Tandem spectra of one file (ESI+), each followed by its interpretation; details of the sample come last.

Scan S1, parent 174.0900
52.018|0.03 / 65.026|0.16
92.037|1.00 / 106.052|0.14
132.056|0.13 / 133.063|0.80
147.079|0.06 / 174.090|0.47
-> Unknown. Eluted at 699 s.

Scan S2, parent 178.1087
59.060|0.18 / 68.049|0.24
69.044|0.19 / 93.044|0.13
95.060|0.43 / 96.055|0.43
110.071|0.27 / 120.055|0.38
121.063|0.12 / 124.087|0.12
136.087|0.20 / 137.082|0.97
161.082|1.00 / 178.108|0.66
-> Composition C8H12N5+; not identified further. Eluted at 701 s.
Peak assignments: 178.108 C8H12N5+ (precursor); 161.082 C8H9N4+ (NH3 lost); 137.082 C6H9N4+ (C2H3N lost); 136.087 C7H10N3+ (CH2N2 lost); 124.087 C6H10N3+ (C2H2N2 lost); 121.063 C6H7N3+•; 120.055 C6H6N3+ (C2H6N2 lost); 110.071 C5H8N3+ (C3H4N2 lost); 96.055 C4H6N3+ (C4H6N2 lost); 95.060 C5H7N2+ (C3H5N3 lost); 93.044 C5H5N2+ (C3H7N3 lost); 69.044 C3H5N2+; 68.049 C4H6N+; 59.060 C2H7N2+

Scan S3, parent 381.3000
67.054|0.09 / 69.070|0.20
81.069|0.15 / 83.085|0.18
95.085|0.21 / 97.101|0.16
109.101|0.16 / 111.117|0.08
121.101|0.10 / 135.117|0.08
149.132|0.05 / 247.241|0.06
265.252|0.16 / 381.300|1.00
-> Composition C23H41O4+; not identified further. Eluted at 694 s.
Peak assignments: 381.300 C23H41O4+ (precursor); 265.252 C18H33O+; 247.241 C18H31+; 149.132 C11H17+; 135.117 C10H15+; 121.101 C9H13+; 111.117 C8H15+; 109.101 C8H13+; 97.101 C7H13+; 95.085 C7H11+; 83.085 C6H11+; 81.069 C6H9+; 69.070 C5H9+; 67.054 C5H7+

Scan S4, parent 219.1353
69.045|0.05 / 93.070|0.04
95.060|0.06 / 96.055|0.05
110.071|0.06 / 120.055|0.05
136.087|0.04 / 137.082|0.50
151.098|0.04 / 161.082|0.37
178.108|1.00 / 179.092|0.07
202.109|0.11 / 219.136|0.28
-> Composition C10H15N6+; not identified further. Eluted at 696 s.
Peak assignments: 219.136 C10H15N6+ (precursor); 202.109 C10H12N5+ (NH3 lost); 178.108 C8H12N5+ (C2H3N lost); 161.082 C8H9N4+ (C2H6N2 lost); 137.082 C6H9N4+ (C4H6N2 lost); 120.055 C6H6N3+ (C4H9N3 lost); 110.071 C5H8N3+; 96.055 C4H6N3+; 95.060 C5H7N2+; 69.045 C3H5N2+

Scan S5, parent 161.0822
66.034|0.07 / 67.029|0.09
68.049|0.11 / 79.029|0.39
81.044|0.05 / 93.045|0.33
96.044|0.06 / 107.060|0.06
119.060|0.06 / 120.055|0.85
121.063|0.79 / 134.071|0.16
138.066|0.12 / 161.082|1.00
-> Composition C8H9N4+; not identified further. Eluted at 700 s.
Peak assignments: 161.082 C8H9N4+ (precursor); 134.071 C7H8N3+ (HCN lost); 121.063 C6H7N3+•; 120.055 C6H6N3+ (C2H3N lost); 119.060 C7H7N2+ (CH2N2 lost); 107.060 C6H7N2+ (C2H2N2 lost); 93.045 C5H5N2+ (C3H4N2 lost); 81.044 C4H5N2+ (C4H4N2 lost); 79.029 C4H3N2+ (C4H6N2 lost); 68.049 C4H6N+ (C4H3N3 lost); 67.029 C3H3N2+ (C5H6N2 lost); 66.034 C4H4N+ (C4H5N3 lost)

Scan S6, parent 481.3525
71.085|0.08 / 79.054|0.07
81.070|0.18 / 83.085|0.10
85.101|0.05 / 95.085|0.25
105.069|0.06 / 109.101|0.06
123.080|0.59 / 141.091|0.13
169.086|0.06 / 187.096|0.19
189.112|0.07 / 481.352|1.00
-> Ion formula probably C28H49O6+. Eluted at 694 s.
Peak assignments: 481.352 C28H49O6+ (precursor); 189.112 C9H17O4+; 187.096 C9H15O4+; 169.086 C9H13O3+; 141.091 C8H13O2+; 123.080 C8H11O+; 109.101 C8H13+; 105.069 C8H9+; 95.085 C7H11+; 85.101 C6H13+; 83.085 C6H11+; 81.070 C6H9+; 79.054 C6H7+; 71.085 C5H11+

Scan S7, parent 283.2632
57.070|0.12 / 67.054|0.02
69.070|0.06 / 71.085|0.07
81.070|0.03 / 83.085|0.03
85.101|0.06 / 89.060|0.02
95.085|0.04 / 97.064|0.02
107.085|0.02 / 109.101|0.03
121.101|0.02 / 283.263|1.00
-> Composition C18H35O2+; not identified further. Eluted at 703 s.
Peak assignments: 283.263 C18H35O2+ (precursor); 121.101 C9H13+; 109.101 C8H13+; 107.085 C8H11+; 97.064 C6H9O+; 95.085 C7H11+; 85.101 C6H13+; 83.085 C6H11+; 81.070 C6H9+; 71.085 C5H11+; 69.070 C5H9+; 67.054 C5H7+; 57.070 C4H9+

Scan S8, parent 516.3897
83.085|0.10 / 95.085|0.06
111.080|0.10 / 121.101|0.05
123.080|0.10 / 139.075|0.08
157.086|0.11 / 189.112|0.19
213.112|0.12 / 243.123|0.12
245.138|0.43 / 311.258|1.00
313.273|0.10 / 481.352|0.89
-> Composition C28H54NO7+; not identified further. Likely class: Glycerolipids. Eluted at 695 s.
Peak assignments: 481.352 C28H49O6+ (H2O + NH3 lost); 313.273 C19H37O3+; 311.258 C19H35O3+; 245.138 C12H21O5+; 243.123 C12H19O5+; 213.112 C11H17O4+; 189.112 C9H17O4+; 157.086 C8H13O3+; 139.075 C8H11O2+; 123.080 C8H11O+; 121.101 C9H13+; 111.080 C7H11O+; 95.085 C7H11+; 83.085 C6H11+

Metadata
Mass spectrometer: Orbitrap Fusion Lumos
Study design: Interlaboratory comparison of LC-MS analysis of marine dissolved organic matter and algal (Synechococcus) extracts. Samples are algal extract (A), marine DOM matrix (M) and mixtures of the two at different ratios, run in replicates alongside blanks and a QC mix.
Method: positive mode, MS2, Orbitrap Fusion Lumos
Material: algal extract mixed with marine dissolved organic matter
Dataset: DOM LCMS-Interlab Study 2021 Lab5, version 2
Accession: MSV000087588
